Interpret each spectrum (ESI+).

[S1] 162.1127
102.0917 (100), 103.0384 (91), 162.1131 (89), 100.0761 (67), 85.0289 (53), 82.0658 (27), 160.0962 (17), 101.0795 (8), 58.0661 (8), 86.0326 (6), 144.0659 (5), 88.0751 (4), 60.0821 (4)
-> The ion is C7H16NO3+. Estimated probability 1.00. RT 11 s.
Annotated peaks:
m/z 58.0661 C3H8N+ (loss of C4H8O3)
m/z 82.0658 C5H8N+ (loss of C2H8O3)
m/z 85.0289 C4H5O2+ (loss of C3H11NO)
m/z 88.0751 C4H10NO+ (loss of C3H6O2)
m/z 100.0761 C5H10NO+ (loss of C2H6O2)
m/z 102.0917 C5H12NO+ (loss of C2H4O2)
m/z 103.0384 C4H7O3+ (loss of C3H9N)
m/z 162.1131 C7H16NO3+ precursor

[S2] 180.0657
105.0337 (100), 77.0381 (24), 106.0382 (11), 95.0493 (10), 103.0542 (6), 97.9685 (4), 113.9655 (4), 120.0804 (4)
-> The ion is C9H10NO3+. Likely class: Benzene and substituted derivatives. Estimated probability 1.00. RT 106 s.
Annotated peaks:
m/z 77.0381 C6H5+ (loss of C3H5NO3)
m/z 95.0493 C6H7O+ (loss of C3H3NO2)
m/z 103.0542 C8H7+ (loss of CH3NO3)
m/z 105.0337 C7H5O+ (loss of C2H5NO2)

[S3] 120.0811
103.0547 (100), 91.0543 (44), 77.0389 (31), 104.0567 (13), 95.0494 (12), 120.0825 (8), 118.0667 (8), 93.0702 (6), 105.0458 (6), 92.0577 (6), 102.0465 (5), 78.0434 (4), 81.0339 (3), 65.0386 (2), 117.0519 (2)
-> The ion is C8H10N+. Estimated probability 1.00. RT 32 s.
Annotated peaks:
m/z 77.0389 C6H5+ (loss of C2H5N)
m/z 91.0543 C7H7+ (loss of CH3N)
m/z 93.0702 C7H9+ (loss of HCN)
m/z 103.0547 C8H7+ (loss of NH3)
m/z 120.0825 C8H10N+ precursor

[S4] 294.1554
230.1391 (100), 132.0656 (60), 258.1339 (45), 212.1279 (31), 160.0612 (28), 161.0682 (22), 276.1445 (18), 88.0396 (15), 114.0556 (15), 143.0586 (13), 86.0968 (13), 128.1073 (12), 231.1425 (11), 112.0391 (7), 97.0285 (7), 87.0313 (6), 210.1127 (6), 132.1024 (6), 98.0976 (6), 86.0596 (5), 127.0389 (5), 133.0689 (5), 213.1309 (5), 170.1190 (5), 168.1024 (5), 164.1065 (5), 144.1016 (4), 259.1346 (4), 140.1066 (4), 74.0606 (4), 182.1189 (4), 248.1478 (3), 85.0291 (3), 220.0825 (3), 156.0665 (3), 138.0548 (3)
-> Ion C12H24NO7+, likely [M+H]+ of C12H23NO7; structure open. Likely class: Carboxylic acids and derivatives. Estimated probability 0.99. RT 22 s.
Annotated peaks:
m/z 86.0596 C4H8NO+
m/z 86.0968 C5H12N+
m/z 88.0396 C3H6NO2+
m/z 97.0285 C5H5O2+ (loss of C7H19NO5)
m/z 98.0976 C6H12N+ (loss of C6H12O7)
m/z 112.0391 C5H6NO2+ (loss of C7H18O5)
m/z 114.0556 C5H8NO2+ (loss of C7H16O5)
m/z 127.0389 C6H7O3+ (loss of C6H17NO4)
m/z 128.1073 C7H14NO+ (loss of C5H10O6)
m/z 132.0656 C5H10NO3+ (loss of C7H14O4)
m/z 132.1024 C6H14NO2+ (loss of C6H10O5)
m/z 144.1016 C7H14NO2+ (loss of C5H10O5)
m/z 160.0612 C6H10NO4+ (loss of C6H14O3)
m/z 164.1065 C10H14NO+ (loss of C2H10O6)
m/z 168.1024 C9H14NO2+ (loss of C3H10O5)
m/z 210.1127 C11H16NO3+ (loss of CH8O4)
m/z 212.1279 C11H18NO3+ (loss of CH6O4)
m/z 230.1391 C11H20NO4+ (loss of CH2O2 + H2O)
m/z 258.1339 C12H20NO5+ (loss of 2 H2O)
m/z 276.1445 C12H22NO6+ (loss of H2O)
Possible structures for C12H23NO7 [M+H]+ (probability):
CC(C)CC(NC(C=O)C(O)C(O)C(O)CO)C(=O)O 0.30
CC(C)CC(NCC(=O)C(O)C(O)C(O)CO)C(=O)O 0.07
CC(C)(C)C(N)C(=O)OCC(=O)C(O)C(O)C(O)CO 0.07
2-[(2,3,4,5-tetrahydroxyoxan-2-yl)methylamino]hexanoic acid, CCCCC(NCC1(O)OCC(O)C(O)C1O)C(=O)O 0.04
other 0.52

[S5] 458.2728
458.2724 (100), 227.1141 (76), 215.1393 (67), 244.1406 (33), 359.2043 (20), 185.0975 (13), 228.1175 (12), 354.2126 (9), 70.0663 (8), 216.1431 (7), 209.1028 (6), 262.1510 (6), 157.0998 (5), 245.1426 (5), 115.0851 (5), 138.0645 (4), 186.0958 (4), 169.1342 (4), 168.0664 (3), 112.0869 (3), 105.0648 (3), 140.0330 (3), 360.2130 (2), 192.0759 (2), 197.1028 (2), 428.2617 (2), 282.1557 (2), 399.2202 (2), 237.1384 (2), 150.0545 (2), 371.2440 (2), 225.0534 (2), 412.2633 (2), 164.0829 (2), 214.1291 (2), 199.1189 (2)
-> Ion C19H36N7O6+, likely [M+H]+ of C19H35N7O6; structure open. Likely class: Polypeptides. Estimated probability 0.96. RT 23 s.
Annotated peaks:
m/z 70.0663 C4H8N+
m/z 168.0664 C8H10NO3+
m/z 169.1342 C9H17N2O+
m/z 185.0975 C13H13O+
m/z 215.1393 C10H19N2O3+
m/z 227.1141 C9H15N4O3+
m/z 244.1406 C9H18N5O3+
m/z 262.1510 C9H20N5O4+ (loss of C10H16N2O2)
m/z 359.2043 C14H27N6O5+ (loss of C5H9NO)
m/z 458.2724 C19H36N7O6+ precursor
Possible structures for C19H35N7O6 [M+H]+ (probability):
CC(C)C(NC(=O)C1CCCN1C(=O)C(CCCNC(=N)N)NC(=O)C(N)CO)C(=O)O (in silico) 0.20
other 0.80

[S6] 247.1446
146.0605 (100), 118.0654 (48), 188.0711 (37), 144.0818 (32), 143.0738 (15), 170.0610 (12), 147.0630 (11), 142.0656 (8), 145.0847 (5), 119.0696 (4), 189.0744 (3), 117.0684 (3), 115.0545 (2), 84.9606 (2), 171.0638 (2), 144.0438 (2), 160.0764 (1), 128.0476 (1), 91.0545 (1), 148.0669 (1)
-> The ion is C14H19N2O2+. Likely class: Carboxylic acids and derivatives. Estimated probability 1.00. RT 101 s.
Annotated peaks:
m/z 118.0654 C8H8N+ (loss of C6H11NO2)
m/z 142.0656 C10H8N+ (loss of C4H11NO2)
m/z 143.0738 C10H9N+•
m/z 144.0818 C10H10N+ (loss of C4H9NO2)
m/z 146.0605 C9H8NO+ (loss of C5H11NO)
m/z 170.0610 C11H8NO+ (loss of C3H11NO)
m/z 188.0711 C11H10NO2+ (loss of C3H9N)

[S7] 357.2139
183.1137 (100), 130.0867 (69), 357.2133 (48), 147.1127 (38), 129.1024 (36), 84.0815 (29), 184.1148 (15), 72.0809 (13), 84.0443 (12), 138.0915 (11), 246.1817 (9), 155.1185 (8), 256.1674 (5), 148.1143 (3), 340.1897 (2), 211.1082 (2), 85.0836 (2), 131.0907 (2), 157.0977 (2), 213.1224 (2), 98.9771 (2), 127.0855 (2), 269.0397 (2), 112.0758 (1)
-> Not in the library, but it fragments like PyroGlu-Pro-Lys (NCCCCC(NC(=O)C1CCCN1C(=O)C1CCC(=O)N1)C(=O)O) offset by +2.0157 = +H2. Formula C16H28N4O5, [M+H]+. The formula is firmer than the structure. RT 25 s.
Annotated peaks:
m/z 72.0809 C4H10N+
m/z 84.0443 C4H6NO+
m/z 84.0815 C5H10N+
m/z 129.1024 C6H13N2O+
m/z 130.0867 C6H12NO2+
m/z 147.1127 C6H15N2O2+
m/z 183.1137 C9H15N2O2+ (loss of C7H14N2O3)
m/z 211.1082 C10H15N2O3+ (loss of C6H14N2O2)
m/z 246.1817 C11H24N3O3+ (loss of C5H5NO2)
m/z 357.2133 C16H29N4O5+ precursor

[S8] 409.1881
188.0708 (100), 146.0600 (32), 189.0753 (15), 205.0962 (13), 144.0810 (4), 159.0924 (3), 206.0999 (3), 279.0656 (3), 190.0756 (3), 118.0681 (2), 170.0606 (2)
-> The ion is C22H25N4O4+. Likely class: Indoles and derivatives. Estimated probability 0.99. RT 66 s.
Annotated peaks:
m/z 146.0600 C9H8NO+
m/z 188.0708 C11H10NO2+
Possible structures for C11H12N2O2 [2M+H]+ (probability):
Tryptophan, NC(Cc1c[nH]c2ccccc12)C(=O)O 0.30
other 0.70

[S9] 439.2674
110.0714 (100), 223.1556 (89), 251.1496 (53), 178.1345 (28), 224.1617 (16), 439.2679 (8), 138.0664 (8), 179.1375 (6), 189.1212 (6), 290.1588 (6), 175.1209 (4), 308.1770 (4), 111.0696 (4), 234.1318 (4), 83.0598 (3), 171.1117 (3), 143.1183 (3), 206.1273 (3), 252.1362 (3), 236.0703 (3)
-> Ion C20H35N6O5+, likely [M+H]+ of C20H34N6O5; structure open. Likely class: Polypeptides. Estimated probability 0.97. RT 198 s.
Annotated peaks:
m/z 110.0714 C5H8N3+
m/z 138.0664 C6H8N3O+
m/z 178.1345 C10H16N3+
m/z 223.1556 C11H19N4O+
m/z 439.2679 C20H35N6O5+ precursor

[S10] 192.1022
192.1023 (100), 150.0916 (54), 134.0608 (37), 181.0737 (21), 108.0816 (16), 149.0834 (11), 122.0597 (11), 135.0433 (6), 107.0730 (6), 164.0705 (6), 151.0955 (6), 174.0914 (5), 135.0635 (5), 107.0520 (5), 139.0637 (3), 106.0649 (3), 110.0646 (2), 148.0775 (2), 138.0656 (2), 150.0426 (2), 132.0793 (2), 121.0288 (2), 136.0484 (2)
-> The ion is C11H14NO2+. Likely class: Pyridines and derivatives. Estimated probability 1.00. RT 180 s.
Annotated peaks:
m/z 106.0649 C7H8N+ (loss of C4H6O2)
m/z 107.0730 C7H9N+•
m/z 108.0816 C7H10N+ (loss of C4H4O2)
m/z 122.0597 C7H8NO+ (loss of C4H6O)
m/z 134.0608 C8H8NO+ (loss of C3H6O)
m/z 149.0834 C9H11NO+•
m/z 150.0916 C9H12NO+ (loss of C2H2O)
m/z 164.0705 C9H10NO2+ (loss of C2H4)
m/z 174.0914 C11H12NO+ (loss of H2O)
m/z 192.1023 C11H14NO2+ precursor

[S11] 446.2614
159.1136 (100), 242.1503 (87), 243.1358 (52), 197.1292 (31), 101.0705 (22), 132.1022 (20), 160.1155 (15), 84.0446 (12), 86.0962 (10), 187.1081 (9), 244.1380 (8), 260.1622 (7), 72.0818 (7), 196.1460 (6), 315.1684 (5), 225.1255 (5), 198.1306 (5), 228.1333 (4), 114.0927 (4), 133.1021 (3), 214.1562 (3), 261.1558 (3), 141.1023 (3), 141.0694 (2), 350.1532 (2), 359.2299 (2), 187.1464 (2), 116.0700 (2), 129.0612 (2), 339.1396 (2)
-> Ion C19H36N5O7+, likely [M+H]+ of C19H35N5O7; structure open. Likely class: Carboxylic acids and derivatives. Estimated probability 0.99. RT 199 s.
Annotated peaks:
m/z 72.0818 C4H10N+
m/z 84.0446 C4H6NO+
m/z 86.0962 C5H12N+
m/z 101.0705 C4H9N2O+
m/z 132.1022 C6H14NO2+
m/z 159.1136 C7H15N2O2+
m/z 187.1081 C8H15N2O3+
m/z 197.1292 C10H17N2O2+
m/z 242.1503 C11H20N3O3+
Possible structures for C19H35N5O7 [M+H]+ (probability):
CC(C)CC(NC(=O)C(CCC(N)=O)NC(=O)C(NC(=O)C(N)CO)C(C)C)C(=O)O (in silico) 0.11
other 0.89

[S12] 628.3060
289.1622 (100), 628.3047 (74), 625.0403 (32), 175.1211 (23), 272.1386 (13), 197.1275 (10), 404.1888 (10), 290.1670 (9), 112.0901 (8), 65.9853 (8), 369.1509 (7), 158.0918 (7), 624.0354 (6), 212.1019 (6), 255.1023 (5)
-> Unassigned. RT 114 s.

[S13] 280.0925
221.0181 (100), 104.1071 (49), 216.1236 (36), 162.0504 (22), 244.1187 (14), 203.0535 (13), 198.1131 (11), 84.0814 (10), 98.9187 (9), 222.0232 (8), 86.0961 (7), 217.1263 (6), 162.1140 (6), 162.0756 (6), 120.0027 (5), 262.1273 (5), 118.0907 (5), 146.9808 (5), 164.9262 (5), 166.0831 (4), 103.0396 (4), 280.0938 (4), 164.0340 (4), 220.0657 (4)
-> [M+Na]+ of C8H20NO6P: Glycero-3-phosphocholine, C[N+](C)(C)CCOP(=O)([O-])OCC(O)CO. Likely class: Glycerophospholipids. Estimated probability 0.91. RT 12 s.
Annotated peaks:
m/z 84.0814 C5H10N+ (loss of C3H10NaO6P)
m/z 86.0961 C5H12N+ (loss of C3H8NaO6P)
m/z 103.0396 C4H7O3+ (loss of C4H13NNaO3P)
m/z 104.1071 C5H14NO+ choline
m/z 221.0181 C5H11NaO6P+ (piece *CCOP(=O)([O-])OCC(O)CO)
m/z 280.0938 C8H20NNaO6P+ precursor
Possible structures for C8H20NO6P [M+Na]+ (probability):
Glycero-3-phosphocholine, C[N+](C)(C)CCOP(=O)([O-])OCC(O)CO 0.91
other 0.09

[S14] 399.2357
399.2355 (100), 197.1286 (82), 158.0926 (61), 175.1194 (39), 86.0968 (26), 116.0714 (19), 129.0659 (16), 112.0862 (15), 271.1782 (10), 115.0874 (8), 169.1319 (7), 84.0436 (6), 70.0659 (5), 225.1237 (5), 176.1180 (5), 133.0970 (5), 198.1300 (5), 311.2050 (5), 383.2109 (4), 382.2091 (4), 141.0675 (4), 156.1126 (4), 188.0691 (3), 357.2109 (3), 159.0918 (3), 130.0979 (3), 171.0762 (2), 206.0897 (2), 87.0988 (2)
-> Ion C17H31N6O5+, likely [M+H]+ of C17H30N6O5; structure open. Likely class: Polypeptides. Estimated probability 0.97. RT 70 s.
Annotated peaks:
m/z 70.0659 C4H8N+
m/z 86.0968 C5H12N+
m/z 115.0874 C5H11N2O+
m/z 116.0714 C5H10NO2+
m/z 129.0659 C5H9N2O2+
m/z 133.0970 C5H13N2O2+
m/z 158.0926 C6H12N3O2+
m/z 175.1194 C6H15N4O2+
m/z 176.1180 C10H14N3+
m/z 197.1286 C10H17N2O2+
m/z 225.1237 C11H17N2O3+ (loss of C6H14N4O2)
m/z 311.2050 C10H27N6O5+ (loss of C7H4)
m/z 382.2091 C17H28N5O5+ (loss of NH3)
m/z 399.2355 C17H31N6O5+ precursor
Possible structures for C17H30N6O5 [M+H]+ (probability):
CC(C)CC(NC(=O)C1CCC(=O)N1)C(=O)NC(CCCN=C(N)N)C(=O)O 0.45
Pyroglutamylisoleucylarginine, CCC(C)C(NC(=O)C1CCC(=O)N1)C(=O)NC(CCCN=C(N)N)C(=O)O 0.12
other 0.43

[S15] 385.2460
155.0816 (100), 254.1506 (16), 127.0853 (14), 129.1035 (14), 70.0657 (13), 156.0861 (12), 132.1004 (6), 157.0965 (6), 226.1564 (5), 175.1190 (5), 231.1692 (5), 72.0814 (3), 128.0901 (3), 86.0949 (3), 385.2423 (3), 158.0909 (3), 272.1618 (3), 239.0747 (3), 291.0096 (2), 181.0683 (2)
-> Ion C18H33N4O5+, likely [M+H]+ of C18H32N4O5; structure open. Likely class: Polypeptides. Estimated probability 0.99. RT 201 s.
Annotated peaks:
m/z 70.0657 C4H8N+
m/z 129.1035 C6H13N2O+
m/z 155.0816 C7H11N2O2+
m/z 175.1190 C6H15N4O2+
m/z 226.1564 C11H20N3O2+ (loss of C7H13NO3)
m/z 254.1506 C12H20N3O3+ (loss of C6H13NO2)
m/z 385.2423 C18H33N4O5+ precursor
Possible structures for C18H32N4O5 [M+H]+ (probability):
CC(C)CC(NC(=O)C(NC(=O)CNC(=O)C1CCCN1)C(C)C)C(=O)O (in silico) 0.10
CCC(C)C(NC(=O)C(NC(=O)CNC(=O)C1CCCN1)C(C)C)C(=O)O (in silico) 0.07
other 0.83

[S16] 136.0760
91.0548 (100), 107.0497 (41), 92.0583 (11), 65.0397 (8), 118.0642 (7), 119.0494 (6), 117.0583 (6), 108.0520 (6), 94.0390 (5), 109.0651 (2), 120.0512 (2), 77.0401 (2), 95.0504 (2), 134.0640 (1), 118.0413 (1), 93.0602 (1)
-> The ion is C8H10NO+. Possibly formed in the source. Estimated probability 1.00. RT 18 s.
Annotated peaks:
m/z 65.0397 C5H5+ (loss of C3H5NO)
m/z 91.0548 C7H7+ (loss of CH3NO)
m/z 107.0497 C7H7O+ (loss of CH3N)
m/z 119.0494 C8H7O+ (loss of NH3)

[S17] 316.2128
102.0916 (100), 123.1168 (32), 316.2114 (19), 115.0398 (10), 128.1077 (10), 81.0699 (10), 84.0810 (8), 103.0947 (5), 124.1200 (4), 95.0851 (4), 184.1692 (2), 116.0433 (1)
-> Ion C16H30NO5+, likely [M+H]+ of C16H29NO5; structure open. Likely class: Fatty Acyls. Estimated probability 0.91. RT 178 s.
Annotated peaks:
m/z 81.0699 C6H9+
m/z 84.0810 C5H10N+
m/z 102.0916 C5H12NO+
m/z 115.0398 C5H7O3+
m/z 123.1168 C9H15+ (loss of C7H15NO5)
m/z 128.1077 C7H14NO+ (loss of C9H16O4)
m/z 316.2114 C16H30NO5+ precursor
Possible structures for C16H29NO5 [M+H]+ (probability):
COC(=O)CCC(=O)OCCN1C(C)(C)CC(O)CC1(C)C 0.11
CC1(C)CC(OC(=O)CCCC(=O)O)CC(C)(C)N1CCO (in silico) 0.03
COC(=O)CCC(=O)OC1CC(C)(C)N(CCO)C(C)(C)C1 (in silico) 0.03
other 0.83

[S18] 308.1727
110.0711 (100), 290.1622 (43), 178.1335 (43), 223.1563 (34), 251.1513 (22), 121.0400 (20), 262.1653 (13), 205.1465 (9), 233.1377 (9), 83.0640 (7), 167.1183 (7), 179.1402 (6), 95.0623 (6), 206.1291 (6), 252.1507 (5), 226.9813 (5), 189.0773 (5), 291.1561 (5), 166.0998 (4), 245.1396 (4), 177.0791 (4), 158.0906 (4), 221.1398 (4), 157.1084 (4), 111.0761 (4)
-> Ion C14H22N5O3+, likely [M+H]+ of C14H21N5O3; structure open. Likely class: Carboxylic acids and derivatives. Estimated probability 0.93. RT 192 s.
Annotated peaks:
m/z 110.0711 C5H8N3+ (loss of C9H14N2O3)
m/z 121.0400 C6H5N2O+ (loss of C8H17N3O2)
m/z 167.1183 C9H15N2O+ (loss of C5H7N3O2)
m/z 178.1335 C10H16N3+ (loss of C4H6N2O3)
m/z 189.0773 C9H9N4O+ (loss of C5H13NO2)
m/z 206.1291 C11H16N3O+ (loss of C3H6N2O2)
m/z 223.1563 C11H19N4O+ (loss of C3H3NO2)
m/z 245.1396 C13H17N4O+ (loss of CH5NO2)
m/z 251.1513 C12H19N4O2+ (loss of C2H3NO)
m/z 290.1622 C14H20N5O2+ (loss of H2O)
Possible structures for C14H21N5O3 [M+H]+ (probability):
CC(C)CC1NC(=O)CNC(=O)C(Cc2cnc[nH]2)NC1=O (in silico) 0.11
CC(C)CC1NC(=O)C(Cc2cnc[nH]2)NC(=O)CNC1=O (in silico) 0.09
other 0.80

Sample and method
Species: Homo sapiens
Acquired on: maXis
This injection: rerun: yes; extract: ethanol-water (9:1); clinical group: healthy; method: C18 reverse phase, positive ESI, Bruker maXis Impact HD; material: blood plasma
Data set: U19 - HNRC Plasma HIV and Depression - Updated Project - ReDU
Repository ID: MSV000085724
